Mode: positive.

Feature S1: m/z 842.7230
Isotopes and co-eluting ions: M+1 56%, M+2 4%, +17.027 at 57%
67.0550 60 C5H7+
69.0706 20 C5H9+
79.0549 23 C6H7+
81.0705 54 C6H9+
93.0704 23 C7H9+
95.0860 41 C7H11+
109.1014 18 C8H13+
121.1013 13 C9H13+
545.4556 100 C35H61O4+
599.5029 49 C39H67O4+
Interpretation: triacylglycerol; TG 50:5; C53H92O6; [M+NH4]+. Only the total of carbons and double bonds is known. tR 911 s. Collision energy 40.

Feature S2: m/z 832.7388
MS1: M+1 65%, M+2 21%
67.0550 78 C5H7+
69.0706 39 C5H9+
81.0705 84 C6H9+
95.0859 72 C7H11+
109.1014 31 C8H13+
535.4708 100 C34H63O4+
547.4707 34 C35H63O4+
561.4865 59 C36H65O4+
573.4867 52 C37H65O4+
587.5023 29 C38H67O4+
Interpretation: triacylglycerol; TG 49:3; C52H94O6; [M+NH4]+. tR 938 s. Collision energy 40.

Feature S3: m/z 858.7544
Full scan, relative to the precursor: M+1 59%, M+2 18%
67.0550 50 C5H7+
69.0706 14 C5H9+
79.0548 16 C6H7+
81.0704 50 C6H9+
91.0547 10 C7H7+
93.0703 16 C7H9+
95.0859 41 C7H11+
109.1014 16 C8H13+
561.4866 100 C36H65O4+
599.5025 50 C39H67O4+
Interpretation: triacylglycerol; TG 51:4; C54H96O6; [M+NH4]+. Only the total of carbons and double bonds is known. tR 942 s. Collision energy 40.

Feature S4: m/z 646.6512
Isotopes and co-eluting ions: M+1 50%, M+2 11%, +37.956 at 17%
67.0550 13 C5H7+
79.0551 12 C6H7+
81.0704 12 C6H9+
82.0658 14 C5H8N+
88.1127 10 C5H14N+
91.0546 9 C7H7+
93.0703 8 C7H9+
250.2516 11
264.2680 100 C18H34N+
282.2791 8 C18H36NO+
Interpretation: ceramide; Cer 18:1;O2/25:0; C43H85NO3; [M+H-H2O]+. Double-bond positions are not determined. tR 895 s. Collision energy 40.

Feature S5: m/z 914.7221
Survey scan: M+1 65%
67.0550 76 C5H7+
79.0548 67 C6H7+
81.0705 65 C6H9+
91.0547 100 C7H7+
93.0703 54 C7H9+
95.0859 53 C7H11+
117.0700 47 C9H9+
131.0855 44 C10H11+
569.4559 62 C37H61O4+
595.4704 75 C39H63O4+
Interpretation: Lipid: TG 56:11 (C59H92O6, [M+NH4]+). tR 895 s. Collision energy 40.

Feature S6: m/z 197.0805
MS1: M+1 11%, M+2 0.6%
111.0442 17 C6H7O2+
123.0805 13 C8H11O+
136.0517 16 C8H8O2+•
137.0596 8 C8H9O2+
151.0751 33 C9H11O2+
154.0622 53 C8H10O3+•
164.0463 7 C9H8O3+•
169.0856 24 C9H13O3+
182.0571 25 C9H10O4+•
197.0804 100 precursor
Interpretation: Ion formula C10H13O4+; adduct and structure open. tR 924 s. Collision energy 40.

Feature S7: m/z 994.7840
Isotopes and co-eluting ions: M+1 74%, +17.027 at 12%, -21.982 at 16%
79.0548 34 C6H7+
81.0705 26 C6H9+
91.0547 55 C7H7+
93.0703 26 C7H9+
95.0859 22 C7H11+
105.0702 23 C8H9+
117.0700 19 C9H9+
119.0856 16 C9H11+
131.0854 18 C10H11+
649.5186 100 C43H69O4+
Interpretation: Lipid: TG 62:13 (C65H100O6, [M+NH4]+). Only the total of carbons and double bonds is known. tR 924 s. Collision energy 40.

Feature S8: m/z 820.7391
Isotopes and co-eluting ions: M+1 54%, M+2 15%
57.0708 36 C4H9+
67.0550 58 C5H7+
69.0706 37 C5H9+
81.0705 62 C6H9+
95.0859 61 C7H11+
521.4550 55 C33H61O4+
523.4707 54 C33H63O4+
547.4711 100 C35H63O4+
549.4865 91 C35H65O4+
575.5024 83 C37H67O4+
Interpretation: triacylglycerol; TG 48:2; C51H94O6; [M+NH4]+. tR 946 s. Collision energy 40.

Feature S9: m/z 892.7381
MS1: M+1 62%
67.0550 80 C5H7+
69.0706 27 C5H9+
79.0549 51 C6H7+
81.0705 78 C6H9+
91.0547 59 C7H7+
93.0703 42 C7H9+
95.0860 54 C7H11+
105.0702 30 C8H9+
573.4870 100 C37H65O4+
595.4714 25 C39H63O4+
Interpretation: Lipid: TG 54:8 (C57H94O6, [M+NH4]+). Only the total of carbons and double bonds is known. tR 911 s. Collision energy 40.

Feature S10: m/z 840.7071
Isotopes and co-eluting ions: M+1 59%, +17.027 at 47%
67.0550 38 C5H7+
71.0863 19 C5H11+
79.0549 22 C6H7+
81.0705 34 C6H9+
91.0547 37 C7H7+
93.0703 16 C7H9+
95.0860 39 C7H11+
109.1015 17 C8H13+
495.4393 100 C31H59O4+
595.4717 23 C39H63O4+
Interpretation: triacylglycerol; TG 50:6; C53H90O6; [M+NH4]+. Only the total of carbons and double bonds is known. tR 912 s. Collision energy 40.

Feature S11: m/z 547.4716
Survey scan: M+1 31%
55.0551 12 C4H7+
57.0707 26 C4H9+
67.0549 52 C5H7+
69.0706 16 C5H9+
71.0862 16 C5H11+
79.0548 15 C6H7+
81.0704 50 C6H9+
95.0859 45 C7H11+
109.1015 18 C8H13+
547.4710 100 precursor
Interpretation: Ion formula C35H63O4+; adduct and structure open. Likely class: Glycerolipids. tR 895 s. Collision energy 40.

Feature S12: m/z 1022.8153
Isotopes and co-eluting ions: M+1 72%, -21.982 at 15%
79.0548 30 C6H7+
81.0704 24 C6H9+
91.0547 47 C7H7+
93.0703 21 C7H9+
95.0859 20 C7H11+
105.0702 20 C8H9+
117.0700 18 C9H9+
131.0854 20 C10H11+
677.5494 100 C45H73O4+
695.5029 16 C47H67O4+
Interpretation: Best ion formula, uncertain: C67H108NO6+. tR 942 s. Collision energy 40.

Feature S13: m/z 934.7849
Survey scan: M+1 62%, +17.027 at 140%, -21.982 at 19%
67.0550 42 C5H7+
79.0548 25 C6H7+
81.0704 41 C6H9+
91.0547 30 C7H7+
93.0703 18 C7H9+
95.0859 33 C7H11+
105.0701 15 C8H9+
589.5181 100 C38H69O4+
637.5182 20 C42H69O4+
647.5027 21 C43H67O4+
Interpretation: [M+NH4]+ of TG 57:8, C60H100O6 (rule-based lipid annotation). Sum composition; the individual chains are not resolved. tR 946 s. Collision energy 40.

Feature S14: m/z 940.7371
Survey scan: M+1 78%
67.0550 79 C5H7+
79.0549 64 C6H7+
81.0705 65 C6H9+
91.0547 100 C7H7+
93.0703 47 C7H9+
95.0860 47 C7H11+
105.0702 50 C8H9+
131.0855 41 C10H11+
595.4715 55 C39H63O4+
621.4870 52 C41H65O4+
Interpretation: Level 3: TG 58:12 | C61H94O6 | [M+NH4]+. tR 891 s. Collision energy 40.

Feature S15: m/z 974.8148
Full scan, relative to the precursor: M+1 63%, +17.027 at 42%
79.0548 68 C6H7+
81.0705 100 C6H9+
91.0547 83 C7H7+
93.0703 59 C7H9+
95.0860 77 C7H11+
105.0702 43 C8H9+
627.5340 64 C41H71O4+
649.5184 34 C43H69O4+
651.5338 34 C43H71O4+
677.5497 61 C45H73O4+
Interpretation: Lipid: TG 60:9 (C63H104O6, [M+NH4]+). Only the total of carbons and double bonds is known. tR 946 s. Collision energy 40.

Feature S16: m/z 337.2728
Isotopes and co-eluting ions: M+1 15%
55.0551 17 C4H7+
57.0344 11 C3H5O+
67.0550 49 C5H7+
69.0706 26 C5H9+
79.0549 12 C6H7+
81.0705 45 C6H9+
93.0704 14 C7H9+
95.0860 35 C7H11+
109.1014 16 C8H13+
337.2729 100 precursor
Interpretation: [M+H-H2O]+ of MG 18:2, C21H38O4. tR 892 s. Collision energy 40.

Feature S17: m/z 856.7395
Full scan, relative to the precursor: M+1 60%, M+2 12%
67.0550 86 C5H7+
69.0706 30 C5H9+
79.0548 44 C6H7+
81.0705 91 C6H9+
93.0703 44 C7H9+
95.0860 67 C7H11+
109.1014 31 C8H13+
559.4713 100 C36H63O4+
561.4867 61 C36H65O4+
597.4872 44 C39H65O4+
Interpretation: triacylglycerol; TG 51:5; C54H94O6; [M+NH4]+. tR 925 s. Collision energy 40.

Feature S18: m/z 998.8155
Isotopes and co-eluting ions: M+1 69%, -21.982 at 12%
79.0548 62 C6H7+
81.0704 74 C6H9+
91.0547 100 C7H7+
93.0703 50 C7H9+
95.0859 53 C7H11+
105.0701 53 C8H9+
131.0854 38 C10H11+
649.5182 57 C43H69O4+
651.5335 73 C43H71O4+
701.5493 43 C47H73O4+
Interpretation: Lipid: TG 62:11 (C65H104O6, [M+NH4]+). tR 936 s. Collision energy 40.

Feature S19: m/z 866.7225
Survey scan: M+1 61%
67.0550 80 C5H7+
69.0706 23 C5H9+
79.0549 42 C6H7+
81.0705 70 C6H9+
91.0547 52 C7H7+
93.0704 35 C7H9+
95.0860 58 C7H11+
105.0702 27 C8H9+
547.4713 100 C35H63O4+
569.4557 31 C37H61O4+
Interpretation: Level 3: TG 52:7 | C55H92O6 | [M+NH4]+. Sum composition; the individual chains are not resolved. tR 909 s. Collision energy 40.

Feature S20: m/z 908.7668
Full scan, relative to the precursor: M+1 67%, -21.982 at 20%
67.0550 87 C5H7+
79.0548 51 C6H7+
81.0704 86 C6H9+
91.0547 64 C7H7+
93.0703 42 C7H9+
95.0859 69 C7H11+
105.0701 32 C8H9+
575.5024 100 C37H67O4+
611.5019 48 C40H67O4+
635.5022 42 C42H67O4+
Interpretation: Level 3: TG 55:7 | C58H98O6 | [M+NH4]+. Only the total of carbons and double bonds is known. tR 937 s. Collision energy 40.

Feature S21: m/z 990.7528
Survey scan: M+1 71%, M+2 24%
79.0548 49 C6H7+
81.0705 31 C6H9+
91.0547 72 C7H7+
93.0703 39 C7H9+
95.0859 23 C7H11+
105.0702 32 C8H9+
117.0700 26 C9H9+
119.0856 22 C9H11+
131.0854 26 C10H11+
645.4871 100 C43H65O4+
Interpretation: Ion C65H100NO6+, likely [M+NH4]+ of C65H96O6; structure open. Likely class: Glycerolipids. tR 890 s. Collision energy 40.

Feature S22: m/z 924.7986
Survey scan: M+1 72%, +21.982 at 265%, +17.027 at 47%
67.0550 100 C5H7+
79.0548 44 C6H7+
81.0705 100 C6H9+
91.0548 47 C7H7+
93.0703 49 C7H9+
95.0859 76 C7H11+
577.5049 42 C36H67NO4+•
578.5131 41 C36H68NO4+
626.5183 58 C40H68NO4+
627.5237 61 C40H69NO4+•
Interpretation: Ion formula C59H106NO6+; adduct and structure open. tR 936 s. Collision energy 40.

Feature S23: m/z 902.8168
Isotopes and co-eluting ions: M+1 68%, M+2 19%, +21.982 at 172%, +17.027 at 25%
67.0550 4 C5H7+
74.0971 100
81.0705 4
95.0860 3
602.5146 4
603.5222 4
604.5289 4 C38H70NO4+
605.5316 3
Interpretation: Ion formula C57H108NO6+; adduct and structure open. Likely class: Glycerolipids. tR 948 s. Collision energy 40.

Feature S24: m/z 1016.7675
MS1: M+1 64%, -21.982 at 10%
79.0548 54 C6H7+
81.0704 28 C6H9+
91.0547 100 C7H7+
93.0703 37 C7H9+
105.0701 47 C8H9+
117.0700 31 C9H9+
119.0856 32 C9H11+
131.0854 33 C10H11+
671.5022 60 C45H67O4+
695.5026 38 C47H67O4+
Interpretation: Ion C67H102NO6+, likely [M+NH4]+ of C67H98O6; structure open. Likely class: Glycerolipids. tR 901 s. Collision energy 40.

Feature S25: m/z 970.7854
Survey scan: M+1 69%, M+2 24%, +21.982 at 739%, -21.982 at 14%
79.0548 76 C6H7+
81.0705 75 C6H9+
91.0547 100 C7H7+
93.0703 47 C7H9+
95.0859 44 C7H11+
105.0702 46 C8H9+
119.0857 33 C9H11+
131.0854 39 C10H11+
650.5228 32
651.5245 44 C42H69NO4+•
Interpretation: Ion formula C63H104NO6+; adduct and structure open. Likely class: Glycerolipids. tR 905 s. Collision energy 40.

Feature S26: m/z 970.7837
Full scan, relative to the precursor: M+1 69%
79.0548 51 C6H7+
81.0704 46 C6H9+
91.0547 88 C7H7+
93.0703 39 C7H9+
95.0859 38 C7H11+
105.0701 43 C8H9+
117.0700 34 C9H9+
131.0854 36 C10H11+
623.5028 33 C41H67O4+
625.5180 100 C41H69O4+
Interpretation: triacylglycerol; TG 60:11; C63H100O6; [M+NH4]+. tR 932 s. Collision energy 40.

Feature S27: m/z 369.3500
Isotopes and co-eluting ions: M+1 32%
55.0551 46 C4H7+
67.0550 47 C5H7+
69.0705 44 C5H9+
81.0704 70 C6H9+
95.0859 50 C7H11+
107.0860 33 C8H11+
109.1014 33 C8H13+
133.1012 36 C10H13+
147.1171 32 C11H15+
369.3518 100 precursor
Interpretation: Ion formula C27H45+; adduct and structure open. tR 902 s. Collision energy 40.
Structure candidates for C27H46O [M+H-H2O]+, most likely first: Cholestan-3-One, CC(C)CCCC(C)C1CCC2C3CCC4CC(=O)CCC4(C)C3CCC12C (0.13); something else (0.87)

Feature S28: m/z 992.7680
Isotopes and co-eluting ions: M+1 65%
79.0548 39 C6H7+
81.0704 41 C6H9+
91.0546 60 C7H7+
93.0703 30 C7H9+
95.0859 27 C7H11+
105.0701 27 C8H9+
117.0700 22 C9H9+
119.0855 19 C9H11+
131.0854 23 C10H11+
647.5022 100 C43H67O4+
Interpretation: [M+NH4]+ of TG 62:14, C65H98O6 (rule-based lipid annotation). Only the total of carbons and double bonds is known. tR 907 s. Collision energy 40.

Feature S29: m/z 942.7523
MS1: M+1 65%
67.0550 88 C5H7+
79.0548 70 C6H7+
81.0704 83 C6H9+
91.0547 100 C7H7+
93.0703 59 C7H9+
95.0859 59 C7H11+
105.0701 52 C8H9+
119.0856 37 C9H11+
131.0855 35 C10H11+
597.4867 80 C39H65O4+
Interpretation: Level 3: TG 58:11 | C61H96O6 | [M+NH4]+. tR 907 s. Collision energy 40.

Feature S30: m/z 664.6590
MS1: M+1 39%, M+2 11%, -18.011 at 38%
57.0708 5 C4H9+
67.0550 5 C5H7+
79.0547 5 C6H7+
82.0657 20 C5H8N+
252.2680 8 C17H34N+
264.2679 100 C18H34N+
282.2781 11
327.0769 4
440.2042 5
646.6489 11 C43H84NO2+
Interpretation: [M+H]+ of Cer 18:1;O2/25:0, C43H85NO3 (rule-based lipid annotation). tR 893 s. Collision energy 40.

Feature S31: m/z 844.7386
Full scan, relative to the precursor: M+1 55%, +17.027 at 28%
67.0550 47 C5H7+
69.0706 24 C5H9+
79.0548 18 C6H7+
81.0704 49 C6H9+
83.0861 13 C6H11+
93.0703 18 C7H9+
95.0859 37 C7H11+
109.1014 13 C8H13+
547.4709 69 C35H63O4+
573.4868 100 C37H65O4+
Interpretation: Level 3: TG 50:4 | C53H94O6 | [M+NH4]+. Sum composition; the individual chains are not resolved. tR 928 s. Collision energy 40.

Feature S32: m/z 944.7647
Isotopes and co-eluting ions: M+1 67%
67.0550 70 C5H7+
79.0548 46 C6H7+
81.0704 68 C6H9+
91.0546 62 C7H7+
93.0703 45 C7H9+
95.0859 46 C7H11+
105.0701 32 C8H9+
117.0699 26 C9H9+
599.5027 100 C39H67O4+
647.5016 27 C43H67O4+
Interpretation: Level 3: TG 58:10 | C61H98O6 | [M+NH4]+. tR 924 s. Collision energy 40.

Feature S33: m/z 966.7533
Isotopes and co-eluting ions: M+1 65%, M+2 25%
67.0549 76 C5H7+
79.0548 64 C6H7+
81.0704 64 C6H9+
91.0546 100 C7H7+
93.0703 48 C7H9+
95.0859 48 C7H11+
105.0701 49 C8H9+
131.0854 43 C10H11+
621.4866 58 C41H65O4+
647.5024 64 C43H67O4+
Interpretation: triacylglycerol; TG 60:13; C63H96O6; [M+NH4]+. Sum composition; the individual chains are not resolved. tR 899 s. Collision energy 40.

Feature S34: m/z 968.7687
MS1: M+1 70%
67.0550 71 C5H7+
79.0549 59 C6H7+
81.0705 67 C6H9+
91.0547 100 C7H7+
93.0703 45 C7H9+
95.0860 49 C7H11+
105.0702 52 C8H9+
119.0857 37 C9H11+
623.5030 68 C41H67O4+
647.5030 72 C43H67O4+
Interpretation: Level 3: TG 60:12 | C63H98O6 | [M+NH4]+. tR 915 s. Collision energy 40.

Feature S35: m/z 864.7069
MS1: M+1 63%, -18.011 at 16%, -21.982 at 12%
67.0550 96 C5H7+
79.0548 66 C6H7+
81.0705 100 C6H9+
91.0547 59 C7H7+
93.0703 61 C7H9+
95.0860 77 C7H11+
105.0701 40 C8H9+
545.4545 29
567.4388 42
599.5031 84 C39H67O4+
Interpretation: triacylglycerol; TG 52:8; C55H90O6; [M+NH4]+. tR 893 s. Collision energy 40.

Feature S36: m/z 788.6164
60.0816 7 C3H10N+
67.0549 4 C5H7+
81.0704 5 C6H9+
86.0969 27 C5H12N+
88.1126 7 C5H14N+
95.0859 4
98.9844 4 H4O4P+
124.9998 19 C2H6O4P+
184.0729 100 C5H15NO4P+
185.0762 6
Interpretation: [M+H]+ of PC 36:1, C44H86NO8P. tR 898 s. Collision energy 40.

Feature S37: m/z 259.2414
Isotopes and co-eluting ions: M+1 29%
69.0706 21 C5H9+
81.0704 28 C6H9+
93.0703 21 C7H9+
95.0860 38 C7H11+
107.0857 23 C8H11+
109.1014 29 C8H13+
121.1012 30 C9H13+
149.1324 27 C11H17+
177.1633 23 C13H21+
259.2415 100 precursor
Interpretation: Ion formula C19H31+; adduct and structure open. tR 889 s. Collision energy 40.

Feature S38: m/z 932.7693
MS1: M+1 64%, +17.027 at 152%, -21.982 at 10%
67.0550 62 C5H7+
79.0548 41 C6H7+
81.0704 67 C6H9+
91.0546 47 C7H7+
93.0703 34 C7H9+
95.0859 48 C7H11+
105.0701 24 C8H9+
587.5024 100 C38H67O4+
635.5011 23
647.5020 29 C43H67O4+
Interpretation: Level 3: TG 57:9 | C60H98O6 | [M+NH4]+. Sum composition; the individual chains are not resolved. tR 930 s. Collision energy 40.

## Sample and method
Organism: Mus musculus
Instrument: Thermo Q Exactive Plus Orbitrap
Treatment: sham surgery (control)
Time: 2 weeks post-surgery
Genotype: Fgf21 floxed control (wild type)
Method: positive ion mode, reversed phase C18
Material: heart
Study: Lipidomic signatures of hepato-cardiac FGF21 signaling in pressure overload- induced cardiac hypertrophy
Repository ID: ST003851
